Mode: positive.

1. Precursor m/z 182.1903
55.055: 3 "C4H7+"; 83.086: 11 "C6H11+"; 100.112: 17 "C6H14N+"; 101.115: 1; 111.092: 1; 113.963: 1; 116.972: 1; 118.967: 6; 140.951: 1; 141.983: 2; 150.957: 1; 182.190: 100 "C12H24N+ (precursor)".
The ion is C12H24N+. (p = 1.00). tR 828 s.

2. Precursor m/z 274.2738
70.065: 2 "C4H8N+"; 72.041: 2; 79.967: 2; 88.076: 10 "C4H10NO+"; 106.086: 4 "C4H12NO2+"; 146.179: 2; 214.029: 2; 215.256: 2; 250.878: 3; 256.264: 3 "C16H34NO+"; 259.964: 2; 274.274: 100 "C16H36NO2+ (precursor)".
The ion is C16H36NO2+. (p = 1.00). tR 833 s.
Structure candidates, most likely first: Palmitic acid, CCCCCCCCCCCCCCCC(=O)O as [M+NH4]+, p=0.30; Lauryldiethanolamine, CCCCCCCCCCCCN(CCO)CCO as [M+H]+, p=0.23; none of these, p=0.47

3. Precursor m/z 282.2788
55.055: 9 "C4H7+"; 57.070: 7 "C4H9+"; 60.045: 22 "C2H6NO+"; 69.070: 24 "C5H9+"; 71.086: 16 "C5H11+"; 83.086: 22 "C6H11+"; 90.977: 8; 97.102: 27 "C7H13+"; 111.117: 8 "C8H15+"; 139.149: 3 "C10H19+"; 208.883: 8; 213.889: 6; 229.882: 5; 231.900: 28; 235.879: 4; 236.878: 9; 240.268: 54 "C16H34N+"; 241.885: 6; 242.284: 14; 259.895: 14; 282.278: 100 "C18H36NO+ (precursor)".
The ion is C18H36NO+. (p = 1.00). tR 351 s.
Structure candidates, most likely first: CCCCCCC=CCCCCCCCCNC(C)=O as [M+H]+ (in silico), p=0.09; N-[(2S,3R)-3-hydroxyhexadecan-2-yl]acetamide, CCCCCCCCCCCCCC(O)C(C)NC(C)=O as [M+H-H2O]+, p=0.03; none of these, p=0.88

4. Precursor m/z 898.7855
55.055: 12 "C4H7+"; 57.070: 11 "C4H9+"; 67.055: 65 "C5H7+"; 69.070: 34 "C5H9+"; 71.086: 9 "C5H11+"; 74.083: 5; 79.054: 28 "C6H7+"; 81.070: 100 "C6H9+"; 83.086: 29 "C6H11+"; 91.054: 14 "C7H7+"; 93.070: 36 "C7H9+"; 95.086: 92 "C7H11+"; 97.101: 15 "C7H13+"; 107.086: 13 "C8H11+"; 109.101: 27 "C8H13+"; 111.080: 8 "C7H11O+"; 119.086: 7 "C9H11+"; 121.101: 34 "C9H13+"; 133.102: 7 "C10H13+"; 135.117: 14 "C10H15+"; 137.132: 10 "C10H17+"; 149.132: 7 "C11H17+"; 161.133: 12 "C12H17+"; 163.148: 8 "C12H19+"; 337.278: 8; 337.412: 7; 599.503: 29 "C39H67O4+"; 601.516: 25.
[M+NH4]+ of TG 54:5, C57H100O6 (rule-based lipid annotation). tR 670 s.

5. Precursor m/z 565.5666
281.294: 27 "C18H37N2+"; 282.278: 100 "C18H36NO+"; 283.282: 10; 299.305: 20 "C18H39N2O+"; 309.326: 27 "C20H41N2+"; 310.310: 96 "C20H40NO+"; 311.314: 9; 327.336: 20 "C20H43N2O+"; 565.569: 8 "C36H73N2O2+ (precursor)".
Ion C36H73N2O2+, likely [M+H]+ of C36H72N2O2; structure open. (p = 0.99). tR 213 s.
Structure candidates for C36H72N2O2 [M+H]+, most likely first: N-[2-(hexadecanoylamino)ethyl]octadecanamide, CCCCCCCCCCCCCCCCCC(=O)NCCNC(=O)CCCCCCCCCCCCCCC, p=0.55; none of these, p=0.45

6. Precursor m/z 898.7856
55.055: 12 "C4H7+"; 57.071: 9 "C4H9+"; 67.055: 65 "C5H7+"; 69.070: 34 "C5H9+"; 71.086: 6 "C5H11+"; 79.054: 27 "C6H7+"; 81.070: 100 "C6H9+"; 83.086: 31 "C6H11+"; 85.101: 8 "C6H13+"; 91.054: 7 "C7H7+"; 93.070: 39 "C7H9+"; 95.086: 87 "C7H11+"; 97.101: 21 "C7H13+"; 105.070: 9 "C8H9+"; 107.086: 24 "C8H11+"; 109.101: 42 "C8H13+"; 121.101: 45 "C9H13+"; 123.117: 9 "C9H15+"; 133.101: 6 "C10H13+"; 135.117: 25 "C10H15+"; 147.116: 6 "C11H15+"; 149.132: 7 "C11H17+"; 151.149: 9; 161.133: 8 "C12H17+"; 163.148: 7 "C12H19+"; 220.219: 6; 277.217: 12 "C18H29O2+"; 320.827: 6; 339.288: 8 "C21H39O3+"; 464.652: 6; 599.504: 29 "C39H67O4+"; 601.518: 47 "C39H69O4+".
Level 3: TG 54:5 | C57H100O6 | [M+NH4]+. tR 190 s.

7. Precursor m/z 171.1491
70.000: 6; 72.045: 68 "C3H6NO+"; 72.937: 16; 83.086: 14 "C6H11+"; 89.071: 85 "C3H9N2O+"; 93.057: 8; 99.897: 7; 147.969: 8; 171.149: 100 "C9H19N2O+ (precursor)".
Ion C9H19N2O+, likely [M+H]+ of C9H18N2O; structure open. (p = 0.97). tR 276 s.
Structure candidates for C9H18N2O [M+H]+, most likely first: 3-Cyclohexyl-1,1-dimethylurea, CN(C)C(=O)NC1CCCCC1, p=0.29; none of these, p=0.71

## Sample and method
Instrument: Q Exactive
Run type: blank
Method: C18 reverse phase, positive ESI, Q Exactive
Study: ABX 3D Mouse Plates 17-21
Repository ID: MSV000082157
